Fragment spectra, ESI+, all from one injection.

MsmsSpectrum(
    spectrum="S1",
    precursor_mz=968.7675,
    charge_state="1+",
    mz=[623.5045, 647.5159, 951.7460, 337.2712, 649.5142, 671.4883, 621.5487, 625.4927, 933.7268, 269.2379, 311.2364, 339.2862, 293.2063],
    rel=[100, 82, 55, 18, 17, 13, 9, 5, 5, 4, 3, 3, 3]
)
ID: C63H102NO6+; most likely C63H98O6 as [M+NH4]+. No structure assigned. Elutes at 1568 s.
Assigned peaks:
- 623.5045 C41H67O4+
- 647.5159 C47H67O+
- 671.4883 C44H65NO4+•
- 951.7460 C63H99O6+ loss of NH3

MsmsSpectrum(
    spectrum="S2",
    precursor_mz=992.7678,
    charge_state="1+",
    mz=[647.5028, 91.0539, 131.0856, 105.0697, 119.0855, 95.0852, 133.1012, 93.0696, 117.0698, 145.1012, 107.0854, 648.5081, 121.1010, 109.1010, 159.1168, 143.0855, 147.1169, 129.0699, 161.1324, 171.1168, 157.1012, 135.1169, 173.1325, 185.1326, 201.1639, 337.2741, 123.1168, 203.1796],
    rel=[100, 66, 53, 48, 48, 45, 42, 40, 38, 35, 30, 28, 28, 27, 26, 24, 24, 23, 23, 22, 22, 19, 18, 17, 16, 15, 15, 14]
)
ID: triacylglycerol; TG 62:14; C65H98O6; [M+NH4]+. Elutes at 1556 s.
Assigned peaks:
- 91.0539 C7H7+
- 93.0696 C7H9+
- 95.0852 C7H11+
- 105.0697 C8H9+
- 107.0854 C8H11+
- 109.1010 C8H13+
- 117.0698 C9H9+
- 119.0855 C9H11+
- 121.1010 C9H13+
- 123.1168 C9H15+
- 129.0699 C10H9+
- 131.0856 C10H11+
- 133.1012 C10H13+
- 135.1169 C10H15+
- 143.0855 C11H11+
- 145.1012 C11H13+
- 147.1169 C11H15+
- 157.1012 C12H13+
- 159.1168 C12H15+
- 161.1324 C12H17+
- 171.1168 C13H15+
- 173.1325 C13H17+
- 185.1326 C14H17+
- 201.1639 C15H21+
- 203.1796 C15H23+
- 337.2741 C21H37O3+
- 647.5028 C43H67O4+

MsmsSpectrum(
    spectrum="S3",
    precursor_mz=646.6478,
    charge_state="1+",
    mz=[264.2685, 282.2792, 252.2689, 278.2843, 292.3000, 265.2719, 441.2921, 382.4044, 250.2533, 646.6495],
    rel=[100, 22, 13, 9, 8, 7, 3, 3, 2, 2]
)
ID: Lipid: Cer 18:1;O2/25:0 (C43H85NO3, [M+H-H2O]+). Elutes at 1531 s.
Assigned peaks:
- 252.2689 C17H34N+
- 264.2685 C18H34N+
- 278.2843 C19H36N+
- 282.2792 C18H36NO+
- 292.3000 C20H38N+
- 646.6495 precursor

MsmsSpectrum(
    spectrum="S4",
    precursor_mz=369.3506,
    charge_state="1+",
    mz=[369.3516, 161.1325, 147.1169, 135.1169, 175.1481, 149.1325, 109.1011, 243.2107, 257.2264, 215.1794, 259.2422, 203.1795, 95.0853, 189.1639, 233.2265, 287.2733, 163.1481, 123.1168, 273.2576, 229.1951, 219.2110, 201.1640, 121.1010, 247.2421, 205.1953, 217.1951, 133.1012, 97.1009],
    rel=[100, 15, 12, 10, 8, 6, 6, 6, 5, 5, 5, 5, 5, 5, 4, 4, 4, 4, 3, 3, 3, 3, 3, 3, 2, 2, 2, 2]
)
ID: The ion is C27H45+. Elutes at 1513 s.
Assigned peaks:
- 95.0853 C7H11+
- 97.1009 C7H13+
- 109.1011 C8H13+
- 121.1010 C9H13+
- 123.1168 C9H15+
- 133.1012 C10H13+
- 135.1169 C10H15+
- 147.1169 C11H15+
- 149.1325 C11H17+
- 161.1325 C12H17+
- 163.1481 C12H19+
- 175.1481 C13H19+
- 189.1639 C14H21+
- 201.1640 C15H21+
- 203.1795 C15H23+
- 205.1953 C15H25+
- 215.1794 C16H23+
- 217.1951 C16H25+
- 219.2110 C16H27+
- 229.1951 C17H25+
- 233.2265 C17H29+
- 243.2107 C18H27+
- 247.2421 C18H31+
- 257.2264 C19H29+
- 259.2422 C19H31+
- 273.2576 C20H33+ loss of C7H12
- 287.2733 C21H35+ loss of C6H10
- 369.3516 precursor

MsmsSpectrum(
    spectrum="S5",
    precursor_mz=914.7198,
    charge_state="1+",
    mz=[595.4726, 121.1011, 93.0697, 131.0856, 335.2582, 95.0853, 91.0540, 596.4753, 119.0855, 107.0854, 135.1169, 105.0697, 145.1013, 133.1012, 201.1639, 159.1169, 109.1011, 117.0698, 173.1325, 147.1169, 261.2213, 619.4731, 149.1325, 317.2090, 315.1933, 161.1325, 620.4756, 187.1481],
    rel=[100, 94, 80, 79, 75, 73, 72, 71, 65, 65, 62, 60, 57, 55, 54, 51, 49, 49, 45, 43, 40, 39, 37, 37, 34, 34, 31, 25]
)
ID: triacylglycerol; TG 56:11; C59H92O6; [M+NH4]+. Elutes at 1510 s.
Assigned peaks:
- 91.0540 C7H7+
- 93.0697 C7H9+
- 95.0853 C7H11+
- 105.0697 C8H9+
- 107.0854 C8H11+
- 109.1011 C8H13+
- 117.0698 C9H9+
- 119.0855 C9H11+
- 121.1011 C9H13+
- 131.0856 C10H11+
- 133.1012 C10H13+
- 135.1169 C10H15+
- 145.1013 C11H13+
- 147.1169 C11H15+
- 149.1325 C11H17+
- 159.1169 C12H15+
- 161.1325 C12H17+
- 173.1325 C13H17+
- 187.1481 C14H19+
- 201.1639 C15H21+
- 261.2213 C18H29O+
- 335.2582 C21H35O3+
- 595.4726 C39H63O4+
- 619.4731 C41H63O4+

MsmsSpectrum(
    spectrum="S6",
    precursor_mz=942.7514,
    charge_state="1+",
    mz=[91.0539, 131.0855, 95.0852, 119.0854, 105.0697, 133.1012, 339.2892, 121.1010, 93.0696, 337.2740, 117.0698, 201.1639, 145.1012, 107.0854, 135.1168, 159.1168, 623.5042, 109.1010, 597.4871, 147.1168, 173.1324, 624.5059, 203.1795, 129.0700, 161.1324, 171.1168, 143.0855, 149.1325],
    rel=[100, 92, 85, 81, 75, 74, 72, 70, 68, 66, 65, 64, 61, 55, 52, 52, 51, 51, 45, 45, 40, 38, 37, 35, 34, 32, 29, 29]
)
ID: triacylglycerol; TG 58:11; C61H96O6; [M+NH4]+. Elutes at 1559 s.
Assigned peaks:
- 91.0539 C7H7+
- 93.0696 C7H9+
- 95.0852 C7H11+
- 105.0697 C8H9+
- 107.0854 C8H11+
- 109.1010 C8H13+
- 117.0698 C9H9+
- 119.0854 C9H11+
- 121.1010 C9H13+
- 129.0700 C10H9+
- 131.0855 C10H11+
- 133.1012 C10H13+
- 135.1168 C10H15+
- 143.0855 C11H11+
- 145.1012 C11H13+
- 147.1168 C11H15+
- 149.1325 C11H17+
- 159.1168 C12H15+
- 161.1324 C12H17+
- 171.1168 C13H15+
- 173.1324 C13H17+
- 201.1639 C15H21+
- 203.1795 C15H23+
- 337.2740 C21H37O3+
- 339.2892 C21H39O3+
- 597.4871 C39H65O4+
- 623.5042 C41H67O4+

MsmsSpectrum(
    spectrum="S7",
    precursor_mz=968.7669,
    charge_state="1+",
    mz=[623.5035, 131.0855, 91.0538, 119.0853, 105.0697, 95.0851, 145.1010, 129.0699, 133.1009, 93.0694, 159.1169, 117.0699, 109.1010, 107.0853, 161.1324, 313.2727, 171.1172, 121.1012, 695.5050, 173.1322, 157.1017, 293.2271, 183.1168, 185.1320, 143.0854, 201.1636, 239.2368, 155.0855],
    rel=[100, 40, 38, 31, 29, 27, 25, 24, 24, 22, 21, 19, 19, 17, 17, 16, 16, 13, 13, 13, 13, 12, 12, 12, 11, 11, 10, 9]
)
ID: [M+NH4]+ of TG 60:12, C63H98O6 (rule-based lipid annotation). Elutes at 1583 s.
Assigned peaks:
- 91.0538 C7H7+
- 93.0694 C7H9+
- 95.0851 C7H11+
- 105.0697 C8H9+
- 107.0853 C8H11+
- 109.1010 C8H13+
- 117.0699 C9H9+
- 119.0853 C9H11+
- 121.1012 C9H13+
- 129.0699 C10H9+
- 131.0855 C10H11+
- 133.1009 C10H13+
- 143.0854 C11H11+
- 145.1010 C11H13+
- 155.0855 C12H11+
- 157.1017 C12H13+
- 159.1169 C12H15+
- 161.1324 C12H17+
- 171.1172 C13H15+
- 173.1322 C13H17+
- 183.1168 C14H15+
- 185.1320 C14H17+
- 201.1636 C15H21+
- 239.2368 C16H31O+
- 293.2271 C22H29+
- 313.2727 C19H37O3+
- 623.5035 C41H67O4+
- 695.5050 C47H67O4+

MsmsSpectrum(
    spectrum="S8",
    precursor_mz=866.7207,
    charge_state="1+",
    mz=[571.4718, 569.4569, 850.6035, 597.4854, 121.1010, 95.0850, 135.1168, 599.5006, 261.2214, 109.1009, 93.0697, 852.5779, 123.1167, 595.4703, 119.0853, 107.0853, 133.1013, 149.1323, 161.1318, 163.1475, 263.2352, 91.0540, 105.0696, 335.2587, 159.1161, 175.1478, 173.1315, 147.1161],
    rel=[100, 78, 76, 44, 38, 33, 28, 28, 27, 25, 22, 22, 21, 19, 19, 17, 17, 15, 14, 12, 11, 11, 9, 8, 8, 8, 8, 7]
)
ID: Lipid: TG 52:7 (C55H92O6, [M+NH4]+). Elutes at 1543 s.
Assigned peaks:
- 91.0540 C7H7+
- 93.0697 C7H9+
- 95.0850 C7H11+
- 105.0696 C8H9+
- 107.0853 C8H11+
- 109.1009 C8H13+
- 119.0853 C9H11+
- 121.1010 C9H13+
- 123.1167 C9H15+
- 133.1013 C10H13+
- 135.1168 C10H15+
- 147.1161 C11H15+
- 149.1323 C11H17+
- 159.1161 C12H15+
- 161.1318 C12H17+
- 163.1475 C12H19+
- 173.1315 C13H17+
- 175.1478 C13H19+
- 261.2214 C18H29O+
- 335.2587 C21H35O3+
- 569.4569 C37H61O4+
- 571.4718 C37H63O4+
- 595.4703 C39H63O4+
- 597.4854 C39H65O4+

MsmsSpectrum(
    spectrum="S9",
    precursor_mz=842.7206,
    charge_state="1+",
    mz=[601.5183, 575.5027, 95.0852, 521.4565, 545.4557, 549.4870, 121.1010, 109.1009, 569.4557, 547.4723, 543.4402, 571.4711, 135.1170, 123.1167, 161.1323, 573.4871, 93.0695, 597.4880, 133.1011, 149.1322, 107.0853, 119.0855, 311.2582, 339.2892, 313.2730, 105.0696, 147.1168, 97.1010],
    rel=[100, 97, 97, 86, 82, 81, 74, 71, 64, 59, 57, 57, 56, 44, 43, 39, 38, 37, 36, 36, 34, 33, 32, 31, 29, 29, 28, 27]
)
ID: [M+NH4]+ of TG 50:5, C53H92O6 (rule-based lipid annotation). Elutes at 1580 s.
Assigned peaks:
- 93.0695 C7H9+
- 95.0852 C7H11+
- 97.1010 C7H13+
- 105.0696 C8H9+
- 107.0853 C8H11+
- 109.1009 C8H13+
- 119.0855 C9H11+
- 121.1010 C9H13+
- 123.1167 C9H15+
- 133.1011 C10H13+
- 135.1170 C10H15+
- 147.1168 C11H15+
- 149.1322 C11H17+
- 161.1323 C12H17+
- 311.2582 C19H35O3+
- 313.2730 C19H37O3+
- 339.2892 C21H39O3+
- 521.4565 C33H61O4+
- 543.4402 C35H59O4+
- 545.4557 C35H61O4+
- 547.4723 C35H63O4+
- 549.4870 C35H65O4+
- 569.4557 C37H61O4+
- 571.4711 C37H63O4+
- 573.4871 C37H65O4+
- 575.5027 C37H67O4+
- 597.4880 C39H65O4+
- 601.5183 C39H69O4+

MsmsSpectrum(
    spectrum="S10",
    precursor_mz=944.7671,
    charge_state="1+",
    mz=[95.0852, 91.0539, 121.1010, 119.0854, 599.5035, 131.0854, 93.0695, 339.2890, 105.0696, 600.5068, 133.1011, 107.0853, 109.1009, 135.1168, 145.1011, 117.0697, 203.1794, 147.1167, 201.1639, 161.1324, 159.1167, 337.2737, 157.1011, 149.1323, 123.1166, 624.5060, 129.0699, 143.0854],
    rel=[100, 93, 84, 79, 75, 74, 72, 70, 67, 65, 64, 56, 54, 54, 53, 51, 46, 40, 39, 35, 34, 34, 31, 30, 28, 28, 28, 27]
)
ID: triacylglycerol; TG 58:10; C61H98O6; [M+NH4]+. Elutes at 1586 s.
Assigned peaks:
- 91.0539 C7H7+
- 93.0695 C7H9+
- 95.0852 C7H11+
- 105.0696 C8H9+
- 107.0853 C8H11+
- 109.1009 C8H13+
- 117.0697 C9H9+
- 119.0854 C9H11+
- 121.1010 C9H13+
- 123.1166 C9H15+
- 129.0699 C10H9+
- 131.0854 C10H11+
- 133.1011 C10H13+
- 135.1168 C10H15+
- 143.0854 C11H11+
- 145.1011 C11H13+
- 147.1167 C11H15+
- 149.1323 C11H17+
- 157.1011 C12H13+
- 159.1167 C12H15+
- 161.1324 C12H17+
- 201.1639 C15H21+
- 203.1794 C15H23+
- 337.2737 C21H37O3+
- 339.2890 C21H39O3+
- 599.5035 C39H67O4+

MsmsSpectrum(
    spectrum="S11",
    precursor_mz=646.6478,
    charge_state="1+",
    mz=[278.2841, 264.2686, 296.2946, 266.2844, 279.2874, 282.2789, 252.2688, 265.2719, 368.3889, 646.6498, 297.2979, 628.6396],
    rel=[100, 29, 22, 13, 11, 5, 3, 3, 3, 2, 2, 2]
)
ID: The ion is C43H84NO2+. Elutes at 1520 s.
Assigned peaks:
- 264.2686 C18H34N+
- 266.2844 C18H36N+
- 278.2841 C19H36N+
- 282.2789 C18H36NO+
- 296.2946 C19H38NO+
- 646.6498 precursor

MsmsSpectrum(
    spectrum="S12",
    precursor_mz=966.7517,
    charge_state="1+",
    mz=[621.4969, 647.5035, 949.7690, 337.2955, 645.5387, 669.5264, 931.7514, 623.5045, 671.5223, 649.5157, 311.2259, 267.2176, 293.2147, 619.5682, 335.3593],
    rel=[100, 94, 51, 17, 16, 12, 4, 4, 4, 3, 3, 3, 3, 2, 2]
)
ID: The ion is C63H100NO6+. Elutes at 1544 s.
Assigned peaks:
- 621.4969 C37H67NO6+•
- 623.5045 C41H67O4+
- 645.5387 C48H69+
- 647.5035 C43H67O4+

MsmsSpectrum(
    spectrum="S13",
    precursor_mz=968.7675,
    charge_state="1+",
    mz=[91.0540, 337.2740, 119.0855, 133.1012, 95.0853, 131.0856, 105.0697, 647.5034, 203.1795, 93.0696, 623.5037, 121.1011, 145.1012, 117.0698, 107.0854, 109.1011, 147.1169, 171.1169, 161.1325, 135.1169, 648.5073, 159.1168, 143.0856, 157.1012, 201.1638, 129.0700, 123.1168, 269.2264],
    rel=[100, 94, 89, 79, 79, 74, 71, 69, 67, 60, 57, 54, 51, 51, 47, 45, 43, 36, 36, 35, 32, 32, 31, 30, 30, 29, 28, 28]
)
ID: triacylglycerol; TG 60:12; C63H98O6; [M+NH4]+. Elutes at 1568 s.
Assigned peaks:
- 91.0540 C7H7+
- 93.0696 C7H9+
- 95.0853 C7H11+
- 105.0697 C8H9+
- 107.0854 C8H11+
- 109.1011 C8H13+
- 117.0698 C9H9+
- 119.0855 C9H11+
- 121.1011 C9H13+
- 123.1168 C9H15+
- 129.0700 C10H9+
- 131.0856 C10H11+
- 133.1012 C10H13+
- 135.1169 C10H15+
- 143.0856 C11H11+
- 145.1012 C11H13+
- 147.1169 C11H15+
- 157.1012 C12H13+
- 159.1168 C12H15+
- 161.1325 C12H17+
- 171.1169 C13H15+
- 201.1638 C15H21+
- 203.1795 C15H23+
- 269.2264 C20H29+
- 337.2740 C21H37O3+
- 623.5037 C41H67O4+
- 647.5034 C43H67O4+

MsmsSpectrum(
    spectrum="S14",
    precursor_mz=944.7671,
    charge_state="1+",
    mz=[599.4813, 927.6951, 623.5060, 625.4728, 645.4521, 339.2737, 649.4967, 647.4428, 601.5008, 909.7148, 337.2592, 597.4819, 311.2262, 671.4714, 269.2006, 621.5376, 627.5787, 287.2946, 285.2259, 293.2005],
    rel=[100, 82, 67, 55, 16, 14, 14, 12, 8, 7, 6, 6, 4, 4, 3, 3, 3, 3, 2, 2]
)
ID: The ion is C61H102NO6+. Elutes at 1586 s.
Assigned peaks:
- 337.2592 C17H37O6+
- 599.4813 C42H63O2+
- 623.5060 C44H65NO+•
- 645.4521 C42H61O5+

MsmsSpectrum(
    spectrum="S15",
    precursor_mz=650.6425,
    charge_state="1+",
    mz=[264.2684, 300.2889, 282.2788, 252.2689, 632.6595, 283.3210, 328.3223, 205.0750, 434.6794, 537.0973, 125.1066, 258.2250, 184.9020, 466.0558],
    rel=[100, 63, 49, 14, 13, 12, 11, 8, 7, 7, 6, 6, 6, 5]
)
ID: Lipid: Cer 18:1;O2/24:0 (C42H83NO3, [M+H]+). Elutes at 1509 s.
Assigned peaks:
- 252.2689 C17H34N+
- 264.2684 C18H34N+
- 282.2788 C18H36NO+
- 300.2889 C18H38NO2+

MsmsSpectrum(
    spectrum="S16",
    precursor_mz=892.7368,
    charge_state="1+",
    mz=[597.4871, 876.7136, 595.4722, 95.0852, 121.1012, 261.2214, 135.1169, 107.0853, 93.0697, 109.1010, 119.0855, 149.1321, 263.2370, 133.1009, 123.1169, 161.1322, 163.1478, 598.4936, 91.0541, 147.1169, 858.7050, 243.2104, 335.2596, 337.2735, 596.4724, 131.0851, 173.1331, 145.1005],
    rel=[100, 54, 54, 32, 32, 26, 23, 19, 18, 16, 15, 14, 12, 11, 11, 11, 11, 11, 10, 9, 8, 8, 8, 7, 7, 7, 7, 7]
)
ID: [M+NH4]+ of TG 54:8, C57H94O6 (rule-based lipid annotation). Elutes at 1552 s.
Assigned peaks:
- 91.0541 C7H7+
- 93.0697 C7H9+
- 95.0852 C7H11+
- 107.0853 C8H11+
- 109.1010 C8H13+
- 119.0855 C9H11+
- 121.1012 C9H13+
- 123.1169 C9H15+
- 131.0851 C10H11+
- 133.1009 C10H13+
- 135.1169 C10H15+
- 145.1005 C11H13+
- 147.1169 C11H15+
- 149.1321 C11H17+
- 161.1322 C12H17+
- 163.1478 C12H19+
- 173.1331 C13H17+
- 243.2104 C18H27+
- 261.2214 C18H29O+
- 263.2370 C18H31O+
- 337.2735 C21H37O3+
- 595.4722 C39H63O4+
- 597.4871 C39H65O4+
- 598.4936 C39H66O4+•

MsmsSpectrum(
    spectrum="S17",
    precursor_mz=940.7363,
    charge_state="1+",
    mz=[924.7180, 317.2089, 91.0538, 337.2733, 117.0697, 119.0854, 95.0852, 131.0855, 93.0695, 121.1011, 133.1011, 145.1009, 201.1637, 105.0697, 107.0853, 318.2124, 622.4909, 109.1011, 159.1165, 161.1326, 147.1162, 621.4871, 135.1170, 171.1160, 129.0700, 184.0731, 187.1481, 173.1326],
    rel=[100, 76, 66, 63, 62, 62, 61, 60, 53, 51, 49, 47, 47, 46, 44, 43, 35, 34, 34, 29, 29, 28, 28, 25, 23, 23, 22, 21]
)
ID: C61H98NO6+; most likely C61H94O6 as [M+NH4]+. No structure assigned. Elutes at 1526 s.
Assigned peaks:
- 91.0538 C7H7+
- 93.0695 C7H9+
- 95.0852 C7H11+
- 105.0697 C8H9+
- 107.0853 C8H11+
- 109.1011 C8H13+
- 117.0697 C9H9+
- 119.0854 C9H11+
- 121.1011 C9H13+
- 129.0700 C10H9+
- 131.0855 C10H11+
- 133.1011 C10H13+
- 135.1170 C10H15+
- 145.1009 C11H13+
- 147.1162 C11H15+
- 159.1165 C12H15+
- 161.1326 C12H17+
- 171.1160 C13H15+
- 173.1326 C13H17+
- 184.0731 C9H12O4+•
- 187.1481 C14H19+
- 201.1637 C15H21+
- 337.2733 C21H37O3+
- 621.4871 C41H65O4+
- 924.7180 C61H96O6+•

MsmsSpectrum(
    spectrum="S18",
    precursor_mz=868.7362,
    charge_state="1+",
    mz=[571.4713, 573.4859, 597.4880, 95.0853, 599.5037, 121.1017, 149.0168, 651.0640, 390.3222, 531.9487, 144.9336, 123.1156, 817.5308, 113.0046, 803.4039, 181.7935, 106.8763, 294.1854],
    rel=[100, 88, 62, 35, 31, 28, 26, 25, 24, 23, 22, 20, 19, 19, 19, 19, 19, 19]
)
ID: The ion is C55H98NO6+. Elutes at 1567 s.
Assigned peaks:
- 95.0853 C7H11+
- 121.1017 C9H13+
- 294.1854 C20H24NO+
- 390.3222 C21H44NO5+
- 571.4713 C37H63O4+
- 573.4859 C37H65O4+
- 597.4880 C39H65O4+
- 599.5037 C39H67O4+

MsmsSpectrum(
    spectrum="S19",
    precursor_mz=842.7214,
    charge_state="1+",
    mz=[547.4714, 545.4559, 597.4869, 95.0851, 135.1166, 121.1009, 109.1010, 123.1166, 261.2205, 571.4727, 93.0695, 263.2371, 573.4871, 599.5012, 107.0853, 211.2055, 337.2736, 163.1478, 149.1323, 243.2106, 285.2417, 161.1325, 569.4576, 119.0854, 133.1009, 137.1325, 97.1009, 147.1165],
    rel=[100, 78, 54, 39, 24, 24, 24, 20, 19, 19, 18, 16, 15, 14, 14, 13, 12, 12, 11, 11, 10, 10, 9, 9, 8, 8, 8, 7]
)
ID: [M+NH4]+ of TG 50:5, C53H92O6 (rule-based lipid annotation). Elutes at 1571 s.
Assigned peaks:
- 93.0695 C7H9+
- 95.0851 C7H11+
- 97.1009 C7H13+
- 107.0853 C8H11+
- 109.1010 C8H13+
- 119.0854 C9H11+
- 121.1009 C9H13+
- 123.1166 C9H15+
- 133.1009 C10H13+
- 135.1166 C10H15+
- 137.1325 C10H17+
- 147.1165 C11H15+
- 149.1323 C11H17+
- 161.1325 C12H17+
- 163.1478 C12H19+
- 211.2055 C14H27O+
- 243.2106 C18H27+
- 261.2205 C18H29O+
- 263.2371 C18H31O+
- 285.2417 C17H33O3+
- 337.2736 C21H37O3+
- 545.4559 C35H61O4+
- 547.4714 C35H63O4+
- 569.4576 C37H61O4+
- 571.4727 C37H63O4+
- 573.4871 C37H65O4+
- 597.4869 C39H65O4+
- 599.5012 C39H67O4+

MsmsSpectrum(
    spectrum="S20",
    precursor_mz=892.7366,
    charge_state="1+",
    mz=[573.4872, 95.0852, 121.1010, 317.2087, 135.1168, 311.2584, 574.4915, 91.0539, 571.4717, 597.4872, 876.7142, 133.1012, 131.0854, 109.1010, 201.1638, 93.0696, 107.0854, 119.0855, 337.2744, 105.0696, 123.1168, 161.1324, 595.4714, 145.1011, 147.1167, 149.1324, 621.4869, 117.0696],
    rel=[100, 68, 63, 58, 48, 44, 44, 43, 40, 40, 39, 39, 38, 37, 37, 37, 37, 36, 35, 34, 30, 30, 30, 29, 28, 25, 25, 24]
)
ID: Lipid: TG 54:8 (C57H94O6, [M+NH4]+). Elutes at 1561 s.
Assigned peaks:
- 91.0539 C7H7+
- 93.0696 C7H9+
- 95.0852 C7H11+
- 105.0696 C8H9+
- 107.0854 C8H11+
- 109.1010 C8H13+
- 117.0696 C9H9+
- 119.0855 C9H11+
- 121.1010 C9H13+
- 123.1168 C9H15+
- 131.0854 C10H11+
- 133.1012 C10H13+
- 135.1168 C10H15+
- 145.1011 C11H13+
- 147.1167 C11H15+
- 149.1324 C11H17+
- 161.1324 C12H17+
- 201.1638 C15H21+
- 311.2584 C19H35O3+
- 337.2744 C21H37O3+
- 571.4717 C37H63O4+
- 573.4872 C37H65O4+
- 595.4714 C39H63O4+
- 597.4872 C39H65O4+
- 621.4869 C41H65O4+

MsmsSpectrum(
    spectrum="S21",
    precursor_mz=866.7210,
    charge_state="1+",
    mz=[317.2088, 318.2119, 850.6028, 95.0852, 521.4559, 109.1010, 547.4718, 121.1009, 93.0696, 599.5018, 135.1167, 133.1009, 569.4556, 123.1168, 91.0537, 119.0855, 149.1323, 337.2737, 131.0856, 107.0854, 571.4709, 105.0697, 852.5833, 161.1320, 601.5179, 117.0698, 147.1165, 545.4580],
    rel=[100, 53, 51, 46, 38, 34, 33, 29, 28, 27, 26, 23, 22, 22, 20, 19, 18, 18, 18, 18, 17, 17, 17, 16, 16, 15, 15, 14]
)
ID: Level 3: TG 52:7 | C55H92O6 | [M+NH4]+. Elutes at 1563 s.
Assigned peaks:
- 91.0537 C7H7+
- 93.0696 C7H9+
- 95.0852 C7H11+
- 105.0697 C8H9+
- 107.0854 C8H11+
- 109.1010 C8H13+
- 117.0698 C9H9+
- 119.0855 C9H11+
- 121.1009 C9H13+
- 123.1168 C9H15+
- 131.0856 C10H11+
- 133.1009 C10H13+
- 135.1167 C10H15+
- 147.1165 C11H15+
- 149.1323 C11H17+
- 161.1320 C12H17+
- 337.2737 C21H37O3+
- 521.4559 C33H61O4+
- 545.4580 C38H59NO+•
- 547.4718 C35H63O4+
- 569.4556 C37H61O4+
- 571.4709 C37H63O4+
- 599.5018 C39H67O4+
- 601.5179 C39H69O4+

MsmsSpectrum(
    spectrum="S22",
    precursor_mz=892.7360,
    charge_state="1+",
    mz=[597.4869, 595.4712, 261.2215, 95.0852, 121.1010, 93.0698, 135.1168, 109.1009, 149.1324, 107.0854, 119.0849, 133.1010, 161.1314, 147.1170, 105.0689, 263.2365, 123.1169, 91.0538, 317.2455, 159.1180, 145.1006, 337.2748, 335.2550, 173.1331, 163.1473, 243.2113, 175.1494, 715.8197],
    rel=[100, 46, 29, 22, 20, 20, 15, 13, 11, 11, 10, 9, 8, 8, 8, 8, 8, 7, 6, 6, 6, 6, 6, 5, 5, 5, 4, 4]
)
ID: Level 3: TG 54:8 | C57H94O6 | [M+NH4]+. Elutes at 1544 s.
Assigned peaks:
- 91.0538 C7H7+
- 93.0698 C7H9+
- 95.0852 C7H11+
- 105.0689 C8H9+
- 107.0854 C8H11+
- 109.1009 C8H13+
- 119.0849 C9H11+
- 121.1010 C9H13+
- 123.1169 C9H15+
- 133.1010 C10H13+
- 135.1168 C10H15+
- 145.1006 C11H13+
- 147.1170 C11H15+
- 149.1324 C11H17+
- 161.1314 C12H17+
- 163.1473 C12H19+
- 173.1331 C13H17+
- 243.2113 C18H27+
- 261.2215 C18H29O+
- 263.2365 C18H31O+
- 595.4712 C39H63O4+
- 597.4869 C39H65O4+

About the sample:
Organism: Homo sapiens
Run details: extract: modified Folch chloroform/methanol; method: LC-MS positive mode, Orbitrap Velos, CSH column; material: plasma
Project: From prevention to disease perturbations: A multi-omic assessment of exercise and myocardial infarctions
